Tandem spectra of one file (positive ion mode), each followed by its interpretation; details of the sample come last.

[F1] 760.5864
{184.072, 100} C5H15NO4P+; {185.076, 5}; {758.569, 7}; {760.585, 55} C42H83NO8P+ precursor
Interpretation: Likely formula C42H82NO8P ([M+H]+, ion C42H83NO8P+). RT 6.2 min.

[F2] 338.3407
{81.069, 3} C6H9+; {83.085, 5} C6H11+; {95.085, 4} C7H11+; {97.100, 6} C7H13+; {100.075, 3} C5H10NO+; {109.100, 3} C8H13+; {111.116, 4} C8H15+; {114.091, 2} C6H12NO+; {121.100, 3} C9H13+; {125.095, 2} C8H13O+; {128.106, 3} C7H14NO+; {135.116, 3} C10H15+; {170.152, 3} C10H20NO+; {268.263, 3} C17H34NO+ (C5H10 lost); {303.304, 9} C22H39+ (H2O + NH3 lost); {321.315, 21} C22H41O+ (NH3 lost); {322.317, 5}; {338.341, 100} C22H44NO+ precursor
Interpretation: C22H43NO, seen as [M+H]+: FA 22:1 amide. RT 5.9 min.

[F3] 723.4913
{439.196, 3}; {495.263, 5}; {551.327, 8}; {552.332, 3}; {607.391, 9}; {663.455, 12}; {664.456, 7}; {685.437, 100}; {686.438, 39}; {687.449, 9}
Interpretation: No confident match or formula. RT 6.4 min.

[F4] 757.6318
{184.071, 100} C5H15NO4P+; {185.073, 12}
Interpretation: [M+H]+ of SM 38:2;O2, C43H85N2O6P. RT 6.0 min.

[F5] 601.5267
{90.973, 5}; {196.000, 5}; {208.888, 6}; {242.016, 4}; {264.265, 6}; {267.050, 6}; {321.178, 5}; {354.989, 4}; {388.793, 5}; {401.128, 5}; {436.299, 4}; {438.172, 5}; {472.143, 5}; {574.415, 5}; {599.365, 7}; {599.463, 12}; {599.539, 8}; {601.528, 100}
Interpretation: Unassigned. RT 6.6 min.

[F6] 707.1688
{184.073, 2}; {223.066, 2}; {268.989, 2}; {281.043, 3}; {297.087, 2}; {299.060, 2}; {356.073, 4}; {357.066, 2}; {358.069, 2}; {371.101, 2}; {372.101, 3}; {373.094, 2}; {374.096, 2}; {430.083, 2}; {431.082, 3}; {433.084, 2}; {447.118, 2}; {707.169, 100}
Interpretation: No confident match or formula. RT 6.1 min.

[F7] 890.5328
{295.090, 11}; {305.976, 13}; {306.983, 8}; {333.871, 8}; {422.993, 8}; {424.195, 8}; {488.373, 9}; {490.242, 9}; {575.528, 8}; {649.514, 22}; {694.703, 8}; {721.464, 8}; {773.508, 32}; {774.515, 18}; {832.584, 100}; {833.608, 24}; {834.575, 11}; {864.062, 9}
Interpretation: Not annotated. RT 6.0 min.

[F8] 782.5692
{146.980, 7} C2H5NaO4P+; {184.072, 100}; {185.078, 8}; {389.307, 6} C25H41O3+; {559.510, 4}; {577.517, 4}; {578.520, 4}; {599.504, 11}; {721.478, 5}; {723.499, 12} C39H73NaO8P+ (C3H9N lost); {724.494, 5} C38H72NNaO8P+ (C4H10 lost); {779.607, 3}; {780.551, 14}; {780.590, 9}; {782.570, 60} C42H82NNaO8P+ precursor
Interpretation: The ion is C42H82NNaO8P+. Class: Glycerophospholipids. RT 6.1 min.

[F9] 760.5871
{184.072, 100} C5H15NO4P+; {185.075, 7}; {758.576, 7}; {760.587, 42} C42H83NO8P+ precursor
Interpretation: Likely formula C42H82NO8P ([M+H]+, ion C42H83NO8P+). Class: Glycerophospholipids. RT 6.2 min.

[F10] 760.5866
{184.072, 100} C5H15NO4P+; {185.076, 5}; {757.624, 4}; {758.570, 29}; {760.584, 14} C42H83NO8P+ precursor
Interpretation: Level 3: PC 34:1 | C42H82NO8P | [M+H]+. RT 6.0 min.

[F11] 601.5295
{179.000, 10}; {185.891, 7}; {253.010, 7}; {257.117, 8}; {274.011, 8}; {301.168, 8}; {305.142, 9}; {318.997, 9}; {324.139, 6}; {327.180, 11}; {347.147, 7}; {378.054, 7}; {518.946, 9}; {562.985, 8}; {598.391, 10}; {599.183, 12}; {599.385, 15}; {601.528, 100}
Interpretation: Not annotated. RT 6.5 min.

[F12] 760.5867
{184.072, 100} C5H15NO4P+; {185.076, 8}; {758.571, 35}; {760.587, 14} C42H83NO8P+ precursor
Interpretation: Level 3: PC 34:1 | C42H82NO8P | [M+H]+. RT 6.0 min.

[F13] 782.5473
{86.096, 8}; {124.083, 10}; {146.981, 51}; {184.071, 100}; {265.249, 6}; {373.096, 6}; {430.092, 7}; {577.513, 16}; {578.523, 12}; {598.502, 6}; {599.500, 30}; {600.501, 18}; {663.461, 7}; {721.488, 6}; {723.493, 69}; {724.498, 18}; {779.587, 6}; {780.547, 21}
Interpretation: No confident match or formula. RT 6.5 min.

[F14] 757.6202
{184.072, 100} C5H15NO4P+; {185.075, 7}; {757.619, 6} C43H86N2O6P+ precursor
Interpretation: Lipid: SM 38:2;O2 (C43H85N2O6P, [M+H]+). Only the total of carbons and double bonds is known. RT 5.9 min.

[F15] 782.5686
{146.980, 5}; {184.072, 100}; {185.078, 6}; {389.302, 8}; {577.508, 4}; {599.502, 6}; {600.489, 4}; {723.495, 9} C39H73NaO8P+ (C3H9N lost); {724.499, 4}; {780.565, 11}; {782.565, 38} C42H82NNaO8P+ precursor
Interpretation: The ion is C42H82NNaO8P+. RT 6.1 min.

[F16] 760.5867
{184.072, 100} C5H15NO4P+; {185.076, 7}; {758.571, 7}; {760.587, 45} C42H83NO8P+ precursor
Interpretation: phosphatidylcholine; PC 34:1; C42H82NO8P; [M+H]+. RT 6.2 min.

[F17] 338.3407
{81.069, 3} C6H9+; {83.084, 5} C6H11+; {95.085, 3} C7H11+; {97.063, 3} C6H9O+; {97.100, 7} C7H13+; {111.116, 3} C8H15+; {114.090, 4} C6H12NO+; {128.106, 6} C7H14NO+; {135.117, 3} C10H15+; {149.133, 4} C11H17+; {156.138, 4} C9H18NO+; {167.140, 4}; {184.166, 3}; {303.304, 12} C22H39+ (H2O + NH3 lost); {304.310, 3}; {321.313, 19} C22H41O+ (NH3 lost); {322.317, 5}; {338.341, 100} C22H44NO+ precursor
Interpretation: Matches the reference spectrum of FA 22:1 amide: C22H43NO, ion [M+H]+. RT 5.9 min.

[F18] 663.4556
{194.017, 10}; {197.134, 9} C15H17+; {242.850, 9}; {383.141, 9} C22H24O4P+; {398.141, 11}; {439.202, 12} C26H32O4P+; {440.209, 22}; {495.267, 45} C30H40O4P+; {496.270, 30}; {551.328, 53} C34H48O4P+; {552.326, 30}; {607.391, 70} C38H56O4P+ (C4H8 lost); {608.343, 13}; {608.390, 30}; {644.612, 9}; {646.548, 10}; {661.468, 42}; {663.456, 100} C42H64O4P+ precursor
Interpretation: The ion is C42H64O4P+. RT 6.3 min.

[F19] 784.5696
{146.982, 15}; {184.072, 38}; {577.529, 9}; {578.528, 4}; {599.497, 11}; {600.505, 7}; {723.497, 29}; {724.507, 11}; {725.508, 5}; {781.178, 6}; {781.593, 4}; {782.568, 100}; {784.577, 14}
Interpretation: Not annotated. RT 6.9 min.

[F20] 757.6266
{184.073, 100} C5H15NO4P+; {185.074, 9}; {757.620, 4} C43H86N2O6P+ precursor
Interpretation: Level 3: SM 38:2;O2 | C43H85N2O6P | [M+H]+. Sum composition; the individual chains are not resolved. RT 5.9 min.

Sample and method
Sample origin: Homo sapiens
Instrument: maXis
Preparation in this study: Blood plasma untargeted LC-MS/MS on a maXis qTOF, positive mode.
Sample: method: LC-MS/MS positive mode maXis; clinical group: before antibiotics; time: 480 min after dosing; treatment: probe drugs (omeprazole, dextromethorphan, caffeine, midazolam); material: blood plasma
Dataset: INN - Drug Metabolism Blood
MassIVE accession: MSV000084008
